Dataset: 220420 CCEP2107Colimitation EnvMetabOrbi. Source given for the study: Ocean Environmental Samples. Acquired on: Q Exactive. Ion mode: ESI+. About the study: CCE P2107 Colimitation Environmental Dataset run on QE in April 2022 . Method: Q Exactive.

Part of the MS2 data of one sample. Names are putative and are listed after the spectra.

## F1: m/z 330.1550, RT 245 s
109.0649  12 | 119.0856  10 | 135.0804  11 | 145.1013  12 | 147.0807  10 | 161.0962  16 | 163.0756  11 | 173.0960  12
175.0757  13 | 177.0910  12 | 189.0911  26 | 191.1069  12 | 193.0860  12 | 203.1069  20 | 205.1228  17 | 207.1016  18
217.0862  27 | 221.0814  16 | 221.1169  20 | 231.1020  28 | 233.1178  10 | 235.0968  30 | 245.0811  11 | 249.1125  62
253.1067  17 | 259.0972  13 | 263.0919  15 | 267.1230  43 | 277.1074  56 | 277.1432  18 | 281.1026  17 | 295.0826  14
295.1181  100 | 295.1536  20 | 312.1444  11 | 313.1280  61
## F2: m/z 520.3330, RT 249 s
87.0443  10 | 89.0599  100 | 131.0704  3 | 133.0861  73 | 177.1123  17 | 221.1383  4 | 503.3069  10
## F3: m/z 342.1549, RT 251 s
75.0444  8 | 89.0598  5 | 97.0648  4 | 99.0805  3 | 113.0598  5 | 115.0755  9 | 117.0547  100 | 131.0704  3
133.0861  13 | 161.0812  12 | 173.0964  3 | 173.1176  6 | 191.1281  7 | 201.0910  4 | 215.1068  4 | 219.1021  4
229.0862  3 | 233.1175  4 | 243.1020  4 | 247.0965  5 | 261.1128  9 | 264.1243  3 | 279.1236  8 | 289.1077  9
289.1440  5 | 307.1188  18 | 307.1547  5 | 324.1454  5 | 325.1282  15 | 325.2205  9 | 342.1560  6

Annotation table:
F1 (330.1550): Composition C15H24NO7+; not identified further. (p = 1.00).
Assigned peaks: 109.0649 C7H9O+ | 119.0856 C9H11+ | 135.0804 C9H11O+ loss of C6H13NO6 | 145.1013 C11H13+ loss of C4H11NO7 | 147.0807 C10H11O+ loss of C5H13NO6 | 161.0962 C11H13O+ loss of C4H11NO6 | 163.0756 C10H11O2+ loss of C5H13NO5 | 173.0960 C12H13O+ loss of C3H11NO6 | 175.0757 C11H11O2+ loss of C4H13NO5 | 177.0910 C11H13O2+ loss of C4H11NO5 | 189.0911 C12H13O2+ loss of C3H11NO5 | 191.1069 C12H15O2+ loss of C3H9NO5 | 193.0860 C11H13O3+ loss of C4H11NO4 | 203.1069 C13H15O2+ loss of C2H9NO5 | 205.1228 C13H17O2+ loss of C2H7NO5 | 207.1016 C12H15O3+ loss of C3H9NO4 | 217.0862 C13H13O3+ loss of C2H11NO4 | 221.0814 C12H13O4+ loss of C3H11NO3 | 221.1169 C13H17O3+ loss of C2H7NO4 | 231.1020 C14H15O3+ loss of CH9NO4 | 233.1178 C14H17O3+ loss of CH7NO4 | 235.0968 C13H15O4+ loss of C2H9NO3 | 245.0811 C14H13O4+ loss of CH11NO3 | 249.1125 C14H17O4+ loss of CH7NO3 | 253.1067 C13H17O5+ loss of C2H7NO2 | 259.0972 C15H15O4+ loss of H9NO3 | 263.0919 C14H15O5+ loss of CH9NO2 | 267.1230 C14H19O5+ loss of CH5NO2 | 277.1074 C15H17O5+ loss of 2 H2O + NH3 | 281.1026 C14H17O6+ loss of CH7NO | 295.1181 C15H19O6+ loss of H2O + NH3 | 312.1444 C15H22NO6+ loss of H2O | 313.1280 C15H21O7+ loss of NH3
F2 (520.3330): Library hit: undecaethylene glycol; C22H46O12; [M+NH4]+; OCCOCCOCCOCCOCCOCCOCCOCCOCCOCCOCCO.
Assigned peaks: 87.0443 C4H7O2+ | 89.0599 C4H9O2+ (piece *CCOCCO) | 131.0704 C6H11O3+ | 133.0861 C6H13O3+ (piece *CCOCCOCCO) | 177.1123 C8H17O4+ (piece *CCOCCOCCOCCO) | 221.1383 C10H21O5+ (piece *CCOCCOCCOCCOCCO) | 503.3069 C22H47O12+ loss of NH3
F3 (342.1549): Composition C16H24NO7+; not identified further.
Assigned peaks: 75.0444 C3H7O2+ | 89.0598 C4H9O2+ | 113.0598 C6H9O2+ | 115.0755 C6H11O2+ | 117.0547 C5H9O3+ | 133.0861 C6H13O3+ | 161.0812 C7H13O4+ loss of C9H11NO3 | 173.1176 C9H17O3+ loss of C7H7NO4 | 191.1281 C9H19O4+ loss of C7H5NO3 | 219.1021 C13H15O3+ loss of C3H9NO4 | 243.1020 C15H15O3+ loss of CH9NO4 | 247.0965 C14H15O4+ loss of C2H9NO3 | 261.1128 C15H17O4+ loss of CH7NO3 | 279.1236 C15H19O5+ loss of CH5NO2 | 289.1077 C16H17O5+ loss of 2 H2O + NH3 | 307.1188 C16H19O6+ loss of H2O + NH3 | 324.1454 C16H22NO6+ loss of H2O | 325.1282 C16H21O7+ loss of NH3 | 342.1560 C16H24NO7+ precursor
